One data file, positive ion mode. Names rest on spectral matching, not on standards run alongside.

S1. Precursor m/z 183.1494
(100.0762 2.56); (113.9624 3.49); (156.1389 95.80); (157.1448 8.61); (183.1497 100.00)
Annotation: C10H19N2O+; most likely C10H18N2O as [M+H]+. No structure assigned. Estimated probability 0.96. RT = 3.4 min.
Peaks:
156.1389: C9H18NO+ loss of HCN
183.1497: precursor

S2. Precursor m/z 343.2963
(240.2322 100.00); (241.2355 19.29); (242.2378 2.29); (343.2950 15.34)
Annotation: Ion formula C19H39N2O3+; adduct and structure open. Likely class: Carboxylic acids and derivatives. Estimated probability 1.00. RT = 4.7 min.
Peaks:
240.2322: C15H30NO+
343.2950: precursor

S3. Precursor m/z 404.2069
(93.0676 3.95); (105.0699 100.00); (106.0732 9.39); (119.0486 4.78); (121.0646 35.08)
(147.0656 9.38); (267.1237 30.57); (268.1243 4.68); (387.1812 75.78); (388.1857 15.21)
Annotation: C22H30NO6+; most likely C22H26O6 as [M+NH4]+. No structure assigned. Estimated probability 0.97. RT = 4.8 min.
Ranked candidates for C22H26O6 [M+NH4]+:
47% Cc1ccc(C2OC3COC(c4ccc(C)cc4)OC3C(C(O)CO)O2)cc1
6% Cc1cccc(C2OC3COC(c4cccc(C)c4)OC3C(C(O)CO)O2)c1
5% Cc1ccccc1C1OC2COC(c3ccccc3C)OC2C(C(O)CO)O1
4% Cc1ccc(C2OCC(C3OC(c4ccc(C)cc4)OC3C(O)CO)O2)cc1
38% not listed
Peaks:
105.0699: C8H9+
119.0486: C8H7O+
121.0646: C8H9O+
147.0656: C6H11O4+
267.1237: C14H19O5+
387.1812: C22H27O6+ loss of NH3

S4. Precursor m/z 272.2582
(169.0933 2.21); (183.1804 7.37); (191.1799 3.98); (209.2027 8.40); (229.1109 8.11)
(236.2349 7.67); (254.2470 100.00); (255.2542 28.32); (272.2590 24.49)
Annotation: C16H34NO2+; most likely C16H33NO2 as [M+H]+. No structure assigned. Estimated probability 0.97. RT = 5.0 min.
Peaks:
254.2470: C16H32NO+ loss of H2O
272.2590: precursor

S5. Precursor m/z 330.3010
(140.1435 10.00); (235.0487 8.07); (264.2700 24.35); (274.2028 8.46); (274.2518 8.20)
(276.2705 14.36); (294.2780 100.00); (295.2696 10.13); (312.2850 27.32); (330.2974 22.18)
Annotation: Ion formula C19H40NO3+; adduct and structure open. Estimated probability 0.92. RT = 5.2 min.
Ranked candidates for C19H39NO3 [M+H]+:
11% Penaresidin A, CCC(C)C(O)CCCCCCCCCCC1NC(CO)C1O
5% Penaresidin B, CC(C)CC(O)CCCCCCCCCCC1NC(CO)C1O
4% 10-hydroxy-11-(octylamino)undecanoic acid, CCCCCCCCNCC(O)CCCCCCCCC(=O)O
80% not listed
Peaks:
140.1435: C9H18N+
264.2700: C18H34N+ loss of CH6O3
294.2780: C19H36NO+ loss of 2 H2O
330.2974: precursor

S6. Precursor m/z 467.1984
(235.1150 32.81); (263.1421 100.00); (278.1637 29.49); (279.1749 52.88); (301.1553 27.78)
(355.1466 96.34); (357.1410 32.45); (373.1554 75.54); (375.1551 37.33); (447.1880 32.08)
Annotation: C25H32ClFO5, [M+H]+: Clobetasol propionate or an isomer (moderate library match). CCC(=O)OC1(C(=O)CCl)C(C)CC2C3CCC4=CC(=O)C=CC4(C)C3(F)C(O)CC21C Could also be CCC(=O)OC1(C(=O)CCl)C(C)CC2C3CC=C4CC(=O)C=CC4(C)C3(F)C(O)CC21C. Belongs to Steroids and steroid derivatives. RT = 5.6 min.
Peaks:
357.1410: C22H23ClFO+

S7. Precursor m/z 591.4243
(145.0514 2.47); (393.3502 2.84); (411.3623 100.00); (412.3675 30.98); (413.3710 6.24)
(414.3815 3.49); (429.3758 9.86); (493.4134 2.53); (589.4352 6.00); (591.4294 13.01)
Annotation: C35H59O7+; most likely C35H58O7 as [M+H]+. No structure assigned. Estimated probability 0.92. RT = 7.2 min.
Ranked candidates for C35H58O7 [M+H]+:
47% CCC(CCC(C)C1CCC2C3C(=O)C=C4CC(OC5OC(CO)C(O)C(O)C5O)CCC4(C)C3CCC12C)C(C)C
53% not listed
Peaks:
411.3623: C29H47O+
591.4294: precursor

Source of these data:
Organism or sample type: Homo sapiens
Acquired on: maXis
Preparation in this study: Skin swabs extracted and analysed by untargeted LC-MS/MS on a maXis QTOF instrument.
Clinical group: psoriasis
Material: skin swab
Project: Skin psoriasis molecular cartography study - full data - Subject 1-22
